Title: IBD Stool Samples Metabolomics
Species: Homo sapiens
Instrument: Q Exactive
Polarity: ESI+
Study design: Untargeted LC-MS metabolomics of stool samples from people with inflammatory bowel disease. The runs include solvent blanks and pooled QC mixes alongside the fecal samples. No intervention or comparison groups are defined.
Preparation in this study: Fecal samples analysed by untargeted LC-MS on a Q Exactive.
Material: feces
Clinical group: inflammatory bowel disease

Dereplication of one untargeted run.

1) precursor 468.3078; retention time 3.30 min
strong (>30%): 468.308 [precursor] 156.077 [C6H10N3O2+] 110.072 [C5H8N3+]
medium (5-30%): 423.306 422.301 [C23H40N3O4+] 277.216 [C18H29O2+] 180.102 [C10H14NO2+] 125.096 [C8H13O+] 111.075 109.102 [C8H13+] 95.086 [C7H11+] 95.060 [C5H7N2+] 93.070 [C7H9+] 91.889 83.060 [C4H7N2+] 67.055 [C5H7+] 52.034
weak (<5%): 351.085 201.031 173.117 [C9H17O3+] 164.070 [C9H10NO2+] 154.104 97.101 [C7H13+] 95.049 [C6H7O+] 71.945 69.070 [C5H9+] 55.055 [C4H7+] 53.954
-> Likely formula C24H41N3O6 ([M+H]+, ion C24H42N3O6+). Confidence 0.93.

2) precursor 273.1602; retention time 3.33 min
strong (>30%): 273.160 [precursor] 210.128 [C15H16N+] 144.081 [C10H10N+] 84.081 [C5H10N+]
medium (5-30%): 228.139 [C15H18NO+] 211.132 134.097 [C9H12N+] 130.087 [C6H12NO2+] 90.977
weak (<5%): 257.137 256.133 [C16H18NO2+] 227.238 226.105 219.056 212.108 183.009 165.148 145.084 109.101 [C8H13+] 93.070 85.084
-> Likely formula C16H20N2O2 ([M+H]+, ion C16H21N2O2+). Confidence 0.93.

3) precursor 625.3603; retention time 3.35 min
strong (>30%): 468.250 [C26H34N3O5+] 344.173 [C19H24N2O4+•] 343.166 [C19H23N2O4+] 301.155 [C17H21N2O3+]
medium (5-30%): 594.338 593.335 [C33H45N4O6+] 469.253 345.176 329.150 [C18H21N2O4+] 302.159 289.155 [C16H21N2O3+] 285.160 [C17H21N2O2+] 231.114 [C13H15N2O2+] 180.102 [C10H14NO2+] 126.092 [C7H12NO+] 83.086 [C6H11+]
weak (<5%): 490.346 333.107 303.172 273.160 [C16H21N2O2+] 271.145 233.098 181.106 113.055 91.888 86.097 70.066 [C4H8N+] 55.055 [C4H7+]
-> Likely formula C34H48N4O7 ([M+H]+, ion C34H49N4O7+). Confidence 0.96.

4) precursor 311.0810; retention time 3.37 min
strong (>30%): 311.081 [precursor] 156.077 [C6H10N3O2+] 156.012 [C6H6NO2S+] 108.045 [C6H6NO+]
medium (5-30%): 245.104 [C12H13N4O2+] 218.023 [C6H8N3O4S+] 92.050 [C6H6N+]
weak (<5%): 246.107 230.080 173.059 157.080 157.015 155.069 154.061 [C6H8N3O2+] 110.060 [C6H8NO+]
-> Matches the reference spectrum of Sulfadimethoxine. Formula C12H14N4O4S, ion [M+H]+, structure c1(OC)cc(NS(=O)(=O)c2ccc(N)cc2)nc(OC)n1. Alternative with the same formula: Sulfadoxine (COc1ncnc(NS(=O)(=O)c2ccc(N)cc2)c1OC).

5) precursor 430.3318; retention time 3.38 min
strong (>30%): 430.332 [precursor] 128.071 [C6H10NO2+]
medium (5-30%): 100.076 [C5H10NO+]
weak (<5%): 273.221 [C19H29O+] 255.211 [C19H27+] 161.133 [C12H17+] 156.102 [C8H14NO2+] 140.107 [C8H14NO+] 129.074 110.060 81.034 [C5H5O+]
-> The ion is C27H44NO3+. Confidence 1.00.

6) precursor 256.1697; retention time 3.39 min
strong (>30%): 167.086 [C13H11+]
medium (5-30%): 228.102 210.092 182.097 [C13H12N+] 168.089
weak (<5%): 165.070
-> The ion is C17H22NO+. Confidence 0.99.

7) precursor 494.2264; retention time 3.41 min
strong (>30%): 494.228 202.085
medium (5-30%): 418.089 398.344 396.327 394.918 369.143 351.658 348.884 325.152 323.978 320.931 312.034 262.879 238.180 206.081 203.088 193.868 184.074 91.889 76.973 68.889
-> Unassigned.

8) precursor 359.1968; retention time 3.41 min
strong (>30%): 273.160 [C16H21N2O2+] 210.128 [C15H16N+] 84.081 [C5H10N+]
medium (5-30%): 274.163 211.132 144.081 [C10H10N+] 130.087 [C6H12NO2+] 91.890 84.114 82.057 81.070 [C6H9+] 81.034 [C5H5O+]
-> The ion is C20H27N2O4+. Confidence 0.93.

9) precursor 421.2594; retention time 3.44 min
strong (>30%): 265.159 259.170 [C17H23O2+] 241.159 [C17H21O+] 231.174 [C16H23O+] 215.143 [C15H19O+] 197.133 [C15H17+]
medium (5-30%): 319.191 [C19H27O4+] 302.183 301.180 [C19H25O3+] 296.148 295.144 283.169 275.200 [C18H27O2+] 260.173 255.175 [C18H23O+] 247.148 241.123 223.149 [C17H19+] 216.147 189.128 [C13H17O+] 175.112 [C12H15O+] 173.097 [C12H13O+] 171.117 [C13H15+] 169.102 [C13H13+] 161.096 [C11H13O+] 157.102 [C12H13+] 145.102 [C11H13+] 105.070 [C8H9+]
-> Likely formula C24H36O6 ([M+H]+, ion C24H37O6+). Confidence 0.94.
Chance of each structure for C24H36O6 [M+H]+: CCC(C)C(=O)OC1CC(C)CC2=CC(=O)C(C)C(CCC3CC(O)CC(=O)O3)C21: 0.19 | not listed: 0.81

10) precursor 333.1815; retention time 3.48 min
strong (>30%): 333.181 [precursor] 301.155 [C17H21N2O3+] 257.165 [C16H21N2O+]
medium (5-30%): 302.161 260.152 258.168 245.129 [C14H17N2O2+] 227.119 [C14H15N2O+] 201.055 [C12H9O3+] 162.092 [C10H12NO+] 120.081 [C8H10N+]
weak (<5%): 297.214 243.150 242.142 203.012 195.203 169.087 137.085 109.102 97.065 96.069 91.890 91.888 85.973 75.051 58.073
-> Likely formula C18H24N2O4 ([M+H]+, ion C18H25N2O4+). Confidence 0.94.

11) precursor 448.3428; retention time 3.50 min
strong (>30%): 431.336 430.332 [C27H44NO3+]
medium (5-30%): 128.071 [C6H10NO2+]
weak (<5%): 448.343 [precursor] 432.338 429.318 325.155 278.103 273.221 [C19H29O+]
-> The ion is C27H46NO4+. Confidence 1.00.

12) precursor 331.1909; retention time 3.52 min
strong (>30%): 331.191 [precursor]
medium (5-30%): 325.080 304.998 161.060 [C10H9O2+] 147.045 [C9H7O2+] 137.060 [C8H9O2+] 135.111 128.972 128.954 95.086 [C7H11+] 84.072 81.070 [C6H9+] 80.948
-> The ion is C20H27O4+. Confidence 0.95.

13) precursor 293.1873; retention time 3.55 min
strong (>30%): 168.102 [C9H14NO2+]
medium (5-30%): 169.106 150.092 [C9H12NO+] 126.092 [C7H12NO+] 108.081 [C7H10N+] 90.977
weak (<5%): 293.186 [precursor] 158.965 83.086
-> The ion is C16H25N2O3+. Confidence 0.98.

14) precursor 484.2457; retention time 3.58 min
strong (>30%): 359.161 [C19H23N2O5+]
medium (5-30%): 484.243 [precursor] 360.165 331.165 [C18H23N2O4+] 273.301 271.144 [C16H19N2O2+] 180.102 [C10H14NO2+] 126.092 [C7H12NO+]
weak (<5%): 439.181 379.006 279.193 [C12H27N2O5+] 199.975 179.180 [C13H23+] 135.906 125.057 [C2H9N2O4+] 124.033 86.039 83.086 [C6H11+] 61.961 55.055 [C4H7+] 51.912
-> The ion is C26H34N3O6+. Confidence 0.98.

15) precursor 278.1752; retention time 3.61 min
strong (>30%): 278.175 [precursor] 86.097 [C5H12N+]
medium (5-30%): 168.139 [C10H18NO+] 149.060 [C9H9O2+] 112.076 [C6H10NO+] 87.100
weak (<5%): 193.087
-> The ion is C16H24NO3+. Confidence 1.00.

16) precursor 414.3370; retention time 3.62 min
strong (>30%): 414.337 [precursor]
medium (5-30%): 112.076 [C6H10NO+]
weak (<5%): 397.248 353.715 290.103 273.221 [C19H29O+] 255.211 [C19H27+] 202.190 186.812 168.102 [C9H14NO2+] 161.133 [C12H17+] 147.117 [C11H15+] 147.066 145.101 [C11H13+] 124.112 [C8H14N+] 113.079 107.086 [C8H11+] 100.076 [C5H10NO+] 95.086 [C7H11+] 91.890 84.081 [C5H10N+] 81.070 [C6H9+] 71.086 [C5H11+] 70.066 [C4H8N+] 61.942 50.989
-> The ion is C27H44NO2+. Confidence 1.00.
Chance of each structure for C27H43NO2 [M+H]+: CC1=C2CC3C(CCC4CC(O)CCC43C)C2CCC12OC1CC(C)CNC1C2C: 0.12 | CC1C=CC2(NC1)OC1CC3C4CCC5CC(O)CCC5(C)C4CCC3(C)C1C2C (in silico): 0.06 | CC1CN=C(C(=O)C(C)C2CCC3C4CCC5CC(O)CCC5(C)C4CCC23C)C1: 0.05 | CC1CNC2=C(C1)OC1CC3C4CCC5CC(O)CCC5(C)C4CCC3(C)C1C2C: 0.05 | not listed: 0.72

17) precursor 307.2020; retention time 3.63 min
strong (>30%): 182.118 [C10H16NO2+] 122.097 [C8H12N+]
medium (5-30%): 307.202 [precursor] 247.181 [C15H23N2O+] 183.121 164.107 [C10H14NO+] 126.092 [C7H12NO+]
weak (<5%): 248.184 123.100 83.086 [C6H11+]
-> Tentative composition C17H27N2O3+. Confidence 0.51.

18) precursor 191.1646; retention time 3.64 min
strong (>30%): 59.050 [C3H7O+]
medium (5-30%): 128.020 119.049 57.070 [C4H9+]
weak (<5%): 146.030
-> Likely formula C10H22O3 ([M+H]+, ion C10H23O3+). Likely class: Organooxygen compounds. Confidence 0.91.
Chance of each structure for C10H22O3 [M+H]+: 1-(1-butoxypropan-2-yloxy)propan-2-ol, CCCCOCC(C)OCC(C)O: 0.27 | 2-(2-butoxypropoxy)propan-1-ol, CCCCOC(C)COC(C)CO: 0.05 | 3-(3-butoxypropoxy)propan-1-ol, CCCCOCCCOCCCO (in silico): 0.03 | 1-(2-butoxypropoxy)propan-2-ol, CCCCOC(C)COCC(C)O: 0.03 | not listed: 0.62

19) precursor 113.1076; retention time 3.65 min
strong (>30%): 113.108 [precursor] 96.081 [C6H10N+] 72.938 72.081 [C4H10N+] 71.029 70.066 [C4H8N+]
medium (5-30%): 97.084 90.948 86.060 85.076 [C4H9N2+] 80.035 79.055 69.070 [C5H9+] 58.066 [C3H8N+] 56.050 [C3H6N+]
weak (<5%): 108.959 100.024 96.045 94.065 72.045 71.069 69.034 68.050 [C4H6N+] 62.024 59.050 55.055 [C4H7+]
-> The ion is C6H13N2+. Confidence 1.00.

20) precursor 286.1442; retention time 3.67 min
strong (>30%): 215.071 [C13H11O3+] 169.065 [C12H9O+] 98.060 [C5H8NO+]
medium (5-30%): 286.144 [precursor] 269.117 216.074 197.061 [C13H9O2+] 189.092 [C12H13O2+] 187.076 [C12H11O2+] 175.076 [C11H11O2+] 173.060 [C11H9O2+] 165.115 [C10H15NO+•] 150.092 [C9H12NO+] 149.060 [C9H9O2+] 141.070 [C11H9+] 131.050 [C9H7O+] 123.044 [C7H7O2+] 99.064 81.034 [C5H5O+] 72.081 [C4H10N+] 70.066 [C4H8N+] 55.055 [C4H7+]
weak (<5%): 233.119 217.087 [C13H13O3+] 188.079 171.081 [C12H11O+] 153.055 [C8H9O3+] 124.076 [C7H10NO+]
-> Likely formula C17H19NO3 ([M+H]+, ion C17H20NO3+). Confidence 0.96.
Chance of each structure for C17H19NO3 [M+H]+: O=C(C=CC=CC=Cc1ccc(O)c(O)c1)N1CCCC1 (in silico): 0.17 | not listed: 0.83

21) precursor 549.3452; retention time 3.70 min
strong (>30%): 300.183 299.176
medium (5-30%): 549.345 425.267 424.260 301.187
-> Unknown.

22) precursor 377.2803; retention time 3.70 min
strong (>30%): 377.281 [precursor] 360.272 359.270 [C22H35N2O2+] 342.243 [C22H32NO2+] 72.081 [C4H10N+]
medium (5-30%): 343.247 288.197 [C18H26NO2+] 271.170 243.175 [C17H23O+] 225.164 215.107 175.075 [C11H11O2+] 159.117 [C12H15+] 155.085 [C12H11+] 151.076 [C9H11O2+] 149.133 [C11H17+] 121.102 [C9H13+] 109.102 [C8H13+] 107.086 [C8H11+] 95.086 [C7H11+] 93.070 [C7H9+] 81.070 [C6H9+] 79.055 [C6H7+] 73.084 70.065 [C4H8N+] 69.070 [C5H9+] 67.055 [C5H7+] 58.066 [C3H8N+]
-> Likely formula C22H36N2O3 ([M+H]+, ion C22H37N2O3+). Confidence 0.91.
